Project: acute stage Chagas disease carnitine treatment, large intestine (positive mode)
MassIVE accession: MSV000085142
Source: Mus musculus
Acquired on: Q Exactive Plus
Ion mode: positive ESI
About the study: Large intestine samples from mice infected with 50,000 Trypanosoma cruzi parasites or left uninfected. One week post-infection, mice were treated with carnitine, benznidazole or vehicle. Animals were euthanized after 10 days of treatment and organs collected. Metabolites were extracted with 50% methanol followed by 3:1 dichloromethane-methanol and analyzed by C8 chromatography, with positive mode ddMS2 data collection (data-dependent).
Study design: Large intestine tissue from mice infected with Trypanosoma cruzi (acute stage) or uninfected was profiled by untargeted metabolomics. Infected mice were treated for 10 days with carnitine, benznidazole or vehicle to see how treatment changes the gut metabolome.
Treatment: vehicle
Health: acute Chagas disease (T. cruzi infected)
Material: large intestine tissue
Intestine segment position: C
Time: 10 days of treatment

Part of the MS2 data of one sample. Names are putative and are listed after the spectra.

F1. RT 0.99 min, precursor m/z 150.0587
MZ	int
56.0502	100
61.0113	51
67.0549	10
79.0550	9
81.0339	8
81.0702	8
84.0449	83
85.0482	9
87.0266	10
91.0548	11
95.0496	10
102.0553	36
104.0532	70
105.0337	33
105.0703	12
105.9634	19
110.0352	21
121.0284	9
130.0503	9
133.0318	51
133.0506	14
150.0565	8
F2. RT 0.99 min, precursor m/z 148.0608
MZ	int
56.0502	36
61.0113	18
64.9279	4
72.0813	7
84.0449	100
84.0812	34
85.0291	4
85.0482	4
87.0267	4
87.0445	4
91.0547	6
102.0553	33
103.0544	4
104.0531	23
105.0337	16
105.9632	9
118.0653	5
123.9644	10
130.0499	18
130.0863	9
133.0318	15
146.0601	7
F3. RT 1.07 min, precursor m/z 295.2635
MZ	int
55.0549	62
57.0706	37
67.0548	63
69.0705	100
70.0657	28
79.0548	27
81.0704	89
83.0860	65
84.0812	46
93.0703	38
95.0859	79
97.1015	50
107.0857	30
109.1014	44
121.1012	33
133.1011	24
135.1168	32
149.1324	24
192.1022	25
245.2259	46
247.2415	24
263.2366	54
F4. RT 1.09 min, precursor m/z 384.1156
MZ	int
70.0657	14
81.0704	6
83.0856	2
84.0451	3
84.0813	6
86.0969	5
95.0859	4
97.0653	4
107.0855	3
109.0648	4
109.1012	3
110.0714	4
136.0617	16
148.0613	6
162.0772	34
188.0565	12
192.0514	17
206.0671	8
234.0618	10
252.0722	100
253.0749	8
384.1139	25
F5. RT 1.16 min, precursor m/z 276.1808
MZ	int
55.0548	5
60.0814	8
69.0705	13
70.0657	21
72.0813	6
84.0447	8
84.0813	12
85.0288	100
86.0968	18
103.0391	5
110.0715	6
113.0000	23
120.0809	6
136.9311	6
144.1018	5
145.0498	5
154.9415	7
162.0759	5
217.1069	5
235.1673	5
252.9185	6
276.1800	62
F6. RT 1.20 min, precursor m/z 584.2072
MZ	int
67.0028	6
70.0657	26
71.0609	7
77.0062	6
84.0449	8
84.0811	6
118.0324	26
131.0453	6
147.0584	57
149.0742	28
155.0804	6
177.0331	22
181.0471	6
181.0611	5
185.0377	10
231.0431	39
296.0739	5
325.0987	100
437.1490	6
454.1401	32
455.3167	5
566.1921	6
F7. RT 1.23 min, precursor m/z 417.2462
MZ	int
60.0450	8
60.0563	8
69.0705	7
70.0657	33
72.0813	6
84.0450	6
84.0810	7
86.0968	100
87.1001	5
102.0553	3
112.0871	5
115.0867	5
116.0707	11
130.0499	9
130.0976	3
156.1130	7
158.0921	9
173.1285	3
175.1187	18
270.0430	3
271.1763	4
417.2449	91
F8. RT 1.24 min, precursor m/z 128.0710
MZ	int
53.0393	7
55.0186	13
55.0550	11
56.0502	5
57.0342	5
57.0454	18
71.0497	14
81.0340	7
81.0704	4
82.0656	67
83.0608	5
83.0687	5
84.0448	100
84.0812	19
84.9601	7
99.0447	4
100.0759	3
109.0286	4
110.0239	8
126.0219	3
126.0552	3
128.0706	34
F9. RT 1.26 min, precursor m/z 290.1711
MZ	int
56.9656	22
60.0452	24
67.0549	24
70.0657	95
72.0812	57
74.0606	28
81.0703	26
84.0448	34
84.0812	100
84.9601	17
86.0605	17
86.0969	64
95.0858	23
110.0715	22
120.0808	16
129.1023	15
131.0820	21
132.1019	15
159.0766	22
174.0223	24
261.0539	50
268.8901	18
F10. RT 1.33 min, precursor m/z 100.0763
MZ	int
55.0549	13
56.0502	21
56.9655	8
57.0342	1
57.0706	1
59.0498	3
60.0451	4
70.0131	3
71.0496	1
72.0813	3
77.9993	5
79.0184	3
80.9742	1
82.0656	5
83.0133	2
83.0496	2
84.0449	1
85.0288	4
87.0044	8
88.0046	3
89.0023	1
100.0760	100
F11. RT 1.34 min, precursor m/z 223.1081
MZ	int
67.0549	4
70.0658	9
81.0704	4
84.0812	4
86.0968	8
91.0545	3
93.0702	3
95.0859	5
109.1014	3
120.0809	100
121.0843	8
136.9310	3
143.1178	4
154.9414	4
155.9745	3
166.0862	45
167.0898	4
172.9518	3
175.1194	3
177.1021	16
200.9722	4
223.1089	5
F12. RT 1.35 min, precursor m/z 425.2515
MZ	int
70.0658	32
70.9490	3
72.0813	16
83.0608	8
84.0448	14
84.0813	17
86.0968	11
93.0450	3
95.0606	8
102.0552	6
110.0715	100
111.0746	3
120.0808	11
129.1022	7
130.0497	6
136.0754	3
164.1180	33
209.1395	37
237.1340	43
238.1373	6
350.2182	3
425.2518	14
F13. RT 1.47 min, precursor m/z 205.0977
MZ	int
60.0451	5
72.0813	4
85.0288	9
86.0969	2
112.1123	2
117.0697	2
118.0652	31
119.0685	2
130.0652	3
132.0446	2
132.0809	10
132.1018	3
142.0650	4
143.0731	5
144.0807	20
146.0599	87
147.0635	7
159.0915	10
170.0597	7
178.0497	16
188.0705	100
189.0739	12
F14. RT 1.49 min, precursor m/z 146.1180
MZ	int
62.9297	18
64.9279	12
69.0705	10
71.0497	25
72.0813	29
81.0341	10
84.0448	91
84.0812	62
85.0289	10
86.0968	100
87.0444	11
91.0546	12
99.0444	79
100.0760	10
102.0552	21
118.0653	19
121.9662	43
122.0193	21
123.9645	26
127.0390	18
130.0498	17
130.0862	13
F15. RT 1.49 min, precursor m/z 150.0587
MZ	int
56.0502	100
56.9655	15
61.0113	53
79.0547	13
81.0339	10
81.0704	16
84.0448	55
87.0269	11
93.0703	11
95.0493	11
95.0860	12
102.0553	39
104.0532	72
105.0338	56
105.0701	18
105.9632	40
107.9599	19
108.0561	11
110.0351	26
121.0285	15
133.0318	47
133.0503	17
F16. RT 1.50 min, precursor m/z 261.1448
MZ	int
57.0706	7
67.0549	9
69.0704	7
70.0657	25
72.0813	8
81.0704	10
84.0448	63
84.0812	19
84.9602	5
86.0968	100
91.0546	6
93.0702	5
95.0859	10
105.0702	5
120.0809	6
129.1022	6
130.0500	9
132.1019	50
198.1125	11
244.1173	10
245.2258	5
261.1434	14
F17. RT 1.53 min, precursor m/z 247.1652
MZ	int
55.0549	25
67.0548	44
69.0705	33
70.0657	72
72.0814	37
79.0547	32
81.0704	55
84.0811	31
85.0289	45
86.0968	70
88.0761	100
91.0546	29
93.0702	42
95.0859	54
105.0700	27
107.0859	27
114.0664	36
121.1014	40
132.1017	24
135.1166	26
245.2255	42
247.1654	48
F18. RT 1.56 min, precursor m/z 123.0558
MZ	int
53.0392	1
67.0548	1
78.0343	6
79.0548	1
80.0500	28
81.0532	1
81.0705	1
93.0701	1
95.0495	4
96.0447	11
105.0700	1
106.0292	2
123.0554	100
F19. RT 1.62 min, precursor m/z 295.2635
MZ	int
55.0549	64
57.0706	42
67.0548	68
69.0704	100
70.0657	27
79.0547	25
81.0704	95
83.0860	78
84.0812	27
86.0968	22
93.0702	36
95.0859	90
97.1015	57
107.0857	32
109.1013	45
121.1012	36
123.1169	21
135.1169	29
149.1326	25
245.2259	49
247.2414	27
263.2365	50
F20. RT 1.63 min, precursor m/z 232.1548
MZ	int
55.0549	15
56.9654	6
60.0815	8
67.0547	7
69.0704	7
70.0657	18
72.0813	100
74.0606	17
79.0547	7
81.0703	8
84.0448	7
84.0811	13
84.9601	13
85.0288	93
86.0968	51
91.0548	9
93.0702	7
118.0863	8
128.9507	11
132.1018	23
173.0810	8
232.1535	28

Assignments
F1 (150.0587): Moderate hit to Methionine, CSCCC(N)C(=O)O; C5H11NO2S as [M+H]+. The formula is firmer than the structure.
Annotated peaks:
- 56.0502 C3H6N+ loss of C2H6O2S
- 61.0113 C2H5S+ loss of C3H7NO2
- 84.0449 C4H6NO+ loss of CH6OS
- 87.0266 C4H7S+ loss of CH5NO2
- 102.0553 C4H8NO2+ loss of CH4S
- 104.0532 C4H10NS+ loss of CH2O2
- 133.0318 C5H9O2S+ loss of NH3
F2 (148.0608): Best structure, with high confidence: glutamic acid, NC(CCC(=O)O)C(=O)O (C5H9NO4, [M+H]+). Likely class: Carboxylic acids and derivatives.
Candidates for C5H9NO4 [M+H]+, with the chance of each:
- glutamic acid, NC(CCC(=O)O)C(=O)O: 94%
- not listed: 6%
Annotated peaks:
- 56.0502 C3H6N+ loss of C2H4O4
- 84.0449 C4H6NO+ loss of CH2O2 + H2O
- 87.0445 C4H7O2+ loss of CH3NO2
- 102.0553 C4H8NO2+ loss of CH2O2
- 130.0499 C5H8NO3+ loss of H2O
F3 (295.2635): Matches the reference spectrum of FA 18:1;O methyl ester: C19H36O3, ion [M+H-H2O]+. The places of the oxygens and of any double bond are not determined. (fatty acid ester).
Annotated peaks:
- 55.0549 C4H7+
- 57.0706 C4H9+
- 67.0548 C5H7+
- 69.0705 C5H9+
- 79.0548 C6H7+
- 81.0704 C6H9+
- 83.0860 C6H11+
- 93.0703 C7H9+
- 95.0859 C7H11+
- 97.1015 C7H13+ loss of C12H22O2
- 107.0857 C8H11+ loss of C11H24O2
- 109.1014 C8H13+ loss of C11H22O2
- 121.1012 C9H13+ loss of C10H22O2
- 133.1011 C10H13+ loss of C9H22O2
- 135.1168 C10H15+ loss of C9H20O2
- 149.1324 C11H17+ loss of C8H18O2
- 245.2259 C18H29+ loss of CH6O2
- 263.2366 C18H31O+ loss of CH4O
F4 (384.1156): Level 3: C14H17N5O8 | [M+H]+ | S-N6-succinyladenosine or isomer | C(=O)(O)CC(Nc1ncnc2c1ncn2C1OC(CO)C(O)C1O)C(=O)O. Belongs to Purine nucleosides.
F5 (276.1808): Fragments are those of a acylcarnitine. Mass fits CAR 6:0;O, C13H25NO5, as [M+H]+. The places of the oxygens and of any double bond are not determined.
Annotated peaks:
- 55.0548 C4H7+
- 60.0814 C3H10N+
- 69.0705 C5H9+
- 70.0657 C4H8N+
- 72.0813 C4H10N+
- 84.0447 C4H6NO+ loss of C9H20O4
- 84.0813 C5H10N+ loss of C8H16O5
- 85.0288 C4H5O2+ loss of C9H21NO3
- 86.0968 C5H12N+ loss of C8H14O5
- 103.0391 C4H7O3+ loss of C9H19NO2
- 120.0809 C8H10N+ loss of C5H16O5
- 144.1018 C7H14NO2+ loss of C6H12O3
- 145.0498 C6H9O4+ loss of C7H17NO
- 162.0759 C6H12NO4+ loss of C7H14O
- 217.1069 C10H17O5+ loss of C3H9N
- 276.1800 C13H26NO5+ (precursor)
F6 (584.2072): C21H38N5O10S2+; most likely C21H37N5O10S2 as [M+H]+. No structure assigned.
Candidates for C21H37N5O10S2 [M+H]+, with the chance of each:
- CC(C)(CO)C(O)C(=O)NCCC(=O)NCCSSCC(NC(=O)CCC(N)C(=O)O)C(=O)NCC(=O)O (in silico): 23%
- not listed: 77%
Annotated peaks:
- 67.0028 H3O4+
- 70.0657 C4H8N+
- 71.0609 C3H7N2+
- 77.0062 C2H5OS+
- 84.0449 C4H6NO+
- 84.0811 C5H10N+
- 118.0324 C4H8NOS+
- 131.0453 C4H7N2O3+
- 147.0584 C5H11N2OS+
- 149.0742 C5H13N2OS+
- 181.0471 C5H13N2OS2+
- 181.0611 C8H9N2O3+
- 185.0377 C7H9N2O2S+
- 454.1401 C18H24N5O7S+ loss of C3H14O3S
F7 (417.2462): C17H33N6O6+; most likely C17H32N6O6 as [M+H]+. No structure assigned.
Annotated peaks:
- 60.0450 C2H6NO+
- 69.0705 C5H9+
- 70.0657 C4H8N+
- 72.0813 C4H10N+
- 84.0450 C4H6NO+
- 84.0810 C5H10N+
- 86.0968 C5H12N+
- 112.0871 C5H10N3+
- 115.0867 C5H11N2O+
- 116.0707 C5H10NO2+
- 130.0499 C5H8NO3+
- 156.1130 C7H14N3O+
- 158.0921 C6H12N3O2+
- 175.1187 C6H15N4O2+
- 271.1763 C12H23N4O3+ loss of C5H10N2O3
- 417.2449 C17H33N6O6+ (precursor)
F8 (128.0710): Ion formula C6H10NO2+; adduct and structure open.
Annotated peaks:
- 53.0393 C4H5+ loss of C2H5NO2
- 55.0186 C3H3O+ loss of C3H7NO
- 55.0550 C4H7+ loss of C2H3NO2
- 56.0502 C3H6N+ loss of C3H4O2
- 57.0342 C3H5O+ loss of C3H5NO
- 71.0497 C4H7O+ loss of C2H3NO
- 81.0340 C5H5O+ loss of CH5NO
- 82.0656 C5H8N+ loss of CH2O2
- 84.0448 C4H6NO+ loss of C2H4O
- 84.0812 C5H10N+ loss of CO2
- 99.0447 C5H7O2+ loss of CH3N
- 128.0706 C6H10NO2+ (precursor)
F9 (290.1711): C12H24N3O5+; most likely C12H23N3O5 as [M+H]+. No structure assigned.
Annotated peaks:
- 60.0452 C2H6NO+
- 67.0549 C5H7+
- 70.0657 C4H8N+
- 72.0812 C4H10N+
- 74.0606 C3H8NO+
- 81.0703 C6H9+
- 84.0448 C4H6NO+
- 84.0812 C5H10N+
- 86.0605 C4H8NO+
- 86.0969 C5H12N+
- 95.0858 C7H11+ loss of C5H13N3O5
- 110.0715 C5H8N3+ loss of C7H16O5
- 120.0808 C8H10N+ loss of C4H14N2O5
- 129.1023 C6H13N2O+ loss of C6H11NO4
- 131.0820 C5H11N2O2+ loss of C7H13NO3
- 132.1019 C6H14NO2+ loss of C6H10N2O3
- 159.0766 C6H11N2O3+ loss of C6H13NO2
F10 (100.0763): Ion formula C5H10NO+; adduct and structure open.
Candidates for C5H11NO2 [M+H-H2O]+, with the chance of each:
- 5-aminopentanoate, NCCCCC(=O)O: 11%
- not listed: 89%
Annotated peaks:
- 55.0549 C4H7+ loss of CH3NO
- 56.0502 C3H6N+ loss of C2H4O
- 57.0342 C3H5O+ loss of C2H5N
- 57.0706 C4H9+ loss of HNCO
- 59.0498 C3H7O+ loss of C2H3N
- 60.0451 C2H6NO+ loss of C3H4
- 71.0496 C4H7O+ loss of CH3N
- 72.0813 C4H10N+ loss of CO
- 82.0656 C5H8N+ loss of H2O
- 83.0496 C5H7O+ loss of NH3
- 84.0449 C4H6NO+ loss of CH4
- 100.0760 C5H10NO+ (precursor)
F11 (223.1081): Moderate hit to Glycyl-L-phenylalanine, NCC(=O)NC(Cc1ccccc1)C(=O)O; C11H14N2O3 as [M+H]+. The formula is firmer than the structure.
Annotated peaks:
- 70.0658 C4H8N+ loss of C7H7NO3
- 84.0812 C5H10N+ loss of C6H5NO3
- 86.0968 C5H12N+ loss of C6H3NO3
- 91.0545 C7H7+ loss of C4H8N2O3
- 93.0702 C7H9+ loss of C4H6N2O3
- 120.0809 C8H10N+ loss of C3H5NO3
- 166.0862 C9H12NO2+ loss of C2H3NO
- 177.1021 C10H13N2O+ loss of CH2O2
- 223.1089 C11H15N2O3+ (precursor)
F12 (425.2515): C19H33N6O5+; most likely C19H32N6O5 as [M+H]+. No structure assigned. Likely class: Polypeptides.
Candidates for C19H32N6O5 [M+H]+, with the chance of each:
- CCC(C)C(NC(=O)C(NC(=O)C(N)Cc1cnc[nH]1)C(C)C)C(=O)NCC(=O)O (in silico): 12%
- CC(C)CC(NC(=O)C(NC(=O)C(N)Cc1cnc[nH]1)C(C)C)C(=O)NCC(=O)O (in silico): 7%
- not listed: 81%
Annotated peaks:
- 70.0658 C4H8N+
- 72.0813 C4H10N+
- 83.0608 C4H7N2+
- 84.0448 C4H6NO+
- 84.0813 C5H10N+
- 86.0968 C5H12N+
- 95.0606 C5H7N2+
- 102.0552 C4H8NO2+
- 110.0715 C5H8N3+
- 120.0808 C8H10N+
- 129.1022 C6H13N2O+
- 130.0497 C5H8NO3+
- 164.1180 C9H14N3+
- 237.1340 C11H17N4O2+ loss of C8H16N2O3
- 425.2518 C19H33N6O5+ (precursor)
F13 (205.0977): Putatively Tryptophan (C11H12N2O2, [M+H]+): NC(Cc1c[nH]c2ccccc12)C(=O)O. Class: Organoheterocyclic compounds / Indoles and derivatives.
Annotated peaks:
- 117.0697 C9H9+ loss of C2H4N2O2
- 118.0652 C8H8N+ from *c1c[nH]c2ccccc12
- 130.0652 C9H8N+ indolylmethyl (quinolinium)
- 132.0809 C9H10N+ from *Cc1c[nH]c2ccccc12
- 142.0650 C10H8N+ loss of CH5NO2
- 144.0807 C10H10N+ loss of CH3NO2
- 146.0599 C9H8NO+ loss of C2H5NO
- 159.0915 C10H11N2+ tryptophan immonium
- 170.0597 C11H8NO+ loss of H2O + NH3
- 188.0705 C11H10NO2+ loss of NH3
F14 (146.1180): Ion formula C7H16NO2+; adduct and structure open.
Annotated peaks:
- 69.0705 C5H9+ loss of C2H7NO2
- 71.0497 C4H7O+ loss of C3H9NO
- 72.0813 C4H10N+ loss of C3H6O2
- 84.0448 C4H6NO+ loss of C3H10O
- 84.0812 C5H10N+ loss of C2H6O2
- 86.0968 C5H12N+ loss of C2H4O2
- 87.0444 C4H7O2+ loss of C3H9N
- 100.0760 C5H10NO+ loss of C2H6O
- 102.0552 C4H8NO2+ loss of C3H8
- 130.0862 C6H12NO2+ loss of CH4
F15 (150.0587): Ion formula C5H12NO2S+; adduct and structure open.
Annotated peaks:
- 56.0502 C3H6N+ loss of C2H6O2S
- 61.0113 C2H5S+ loss of C3H7NO2
- 81.0339 C5H5O+ loss of H7NOS
- 84.0448 C4H6NO+ loss of CH6OS
- 87.0269 C4H7S+ loss of CH5NO2
- 102.0553 C4H8NO2+ loss of CH4S
- 104.0532 C4H10NS+ loss of CH2O2
- 133.0318 C5H9O2S+ loss of NH3
F16 (261.1448): [M+H]+ of C11H20N2O5. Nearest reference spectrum gamma-Glutamylleucine, CC(C)CC(NC(=O)CCC(N)C(=O)O)C(=O)O; the fit is partial, so an isomer is as likely. Belongs to Organic acids and derivatives / Carboxylic acids and derivatives.
Annotated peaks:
- 84.0448 C4H6NO+ loss of C7H15NO4
- 86.0968 C5H12N+ loss of C6H9NO5
- 130.0500 C5H8NO3+ loss of C6H13NO2
- 132.1019 C6H14NO2+ loss of C5H7NO3
- 198.1125 C10H16NO3+ loss of CH5NO2
- 261.1434 C11H21N2O5+ (precursor)
F17 (247.1652): Ion formula C11H23N2O4+; adduct and structure open. Another ion of the same compound would help confirm this.
Annotated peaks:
- 55.0549 C4H7+ loss of C7H16N2O4
- 67.0548 C5H7+ loss of C6H16N2O4
- 69.0705 C5H9+ loss of C6H14N2O4
- 70.0657 C4H8N+ loss of C7H15NO4
- 72.0814 C4H10N+ loss of C7H13NO4
- 79.0547 C6H7+ loss of C5H16N2O4
- 81.0704 C6H9+ loss of C5H14N2O4
- 84.0811 C5H10N+ loss of C6H13NO4
- 85.0289 C4H5O2+ loss of C7H18N2O2
- 86.0968 C5H12N+ loss of C6H11NO4
- 88.0761 C4H10NO+ loss of C7H13NO3
- 91.0546 C7H7+ loss of C4H16N2O4
- 93.0702 C7H9+ loss of C4H14N2O4
- 95.0859 C7H11+ loss of C4H12N2O4
- 105.0700 C8H9+ loss of C3H14N2O4
- 107.0859 C8H11+ loss of C3H12N2O4
- 121.1014 C9H13+ loss of C2H10N2O4
- 132.1017 C6H14NO2+ loss of C5H9NO2
- 135.1166 C10H15+ loss of CH8N2O4
- 247.1654 C11H23N2O4+ (precursor)
F18 (123.0558): C6H6N2O, seen as [M+H]+. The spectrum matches Nicotinamide, n1cccc(C(N)=O)c1 (MSI level 2). Could also be Isonicotinamide (NC(=O)c1ccncc1). Class: Pyridines and derivatives.
Annotated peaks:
- 53.0392 C4H5+ loss of C2H2N2O
- 78.0343 C5H4N+ loss of CH3NO
- 80.0500 C5H6N+ loss of HNCO
- 96.0447 C5H6NO+ loss of HCN
- 106.0292 C6H4NO+ loss of NH3
- 123.0554 C6H7N2O+ (precursor)
F19 (295.2635): Lipid FA 18:1;O methyl ester (C19H36O3, [M+H-H2O]+), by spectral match. Belongs to fatty acid ester.
Annotated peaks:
- 55.0549 C4H7+
- 57.0706 C4H9+
- 67.0548 C5H7+
- 69.0704 C5H9+
- 79.0547 C6H7+
- 81.0704 C6H9+
- 83.0860 C6H11+
- 93.0702 C7H9+
- 95.0859 C7H11+
- 97.1015 C7H13+ loss of C12H22O2
- 107.0857 C8H11+ loss of C11H24O2
- 109.1013 C8H13+ loss of C11H22O2
- 121.1012 C9H13+ loss of C10H22O2
- 123.1169 C9H15+ loss of C10H20O2
- 135.1169 C10H15+ loss of C9H20O2
- 149.1326 C11H17+ loss of C8H18O2
- 245.2259 C18H29+ loss of CH6O2
- 263.2365 C18H31O+ loss of CH4O
F20 (232.1548): Fragments are those of a acylcarnitine. Mass fits CAR 4:0, C11H21NO4, as [M+H]+.
Annotated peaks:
- 55.0549 C4H7+ loss of C7H15NO4
- 60.0815 C3H10N+ loss of C8H12O4
- 67.0547 C5H7+ loss of C6H15NO4
- 69.0704 C5H9+ loss of C6H13NO4
- 70.0657 C4H8N+ loss of C7H14O4
- 72.0813 C4H10N+ loss of C7H12O4
- 74.0606 C3H8NO+ loss of C8H14O3
- 79.0547 C6H7+ loss of C5H15NO4
- 81.0703 C6H9+ loss of C5H13NO4
- 84.0448 C4H6NO+ loss of C7H16O3
- 84.0811 C5H10N+ loss of C6H12O4
- 85.0288 C4H5O2+ loss of C7H17NO2
- 86.0968 C5H12N+ loss of C6H10O4
- 91.0548 C7H7+ loss of C4H15NO4
- 93.0702 C7H9+ loss of C4H13NO4
- 118.0863 C5H12NO2+ loss of C6H10O2
- 132.1018 C6H14NO2+ loss of C5H8O2
- 173.0810 C8H13O4+ loss of C3H9N
- 232.1535 C11H22NO4+ (precursor)
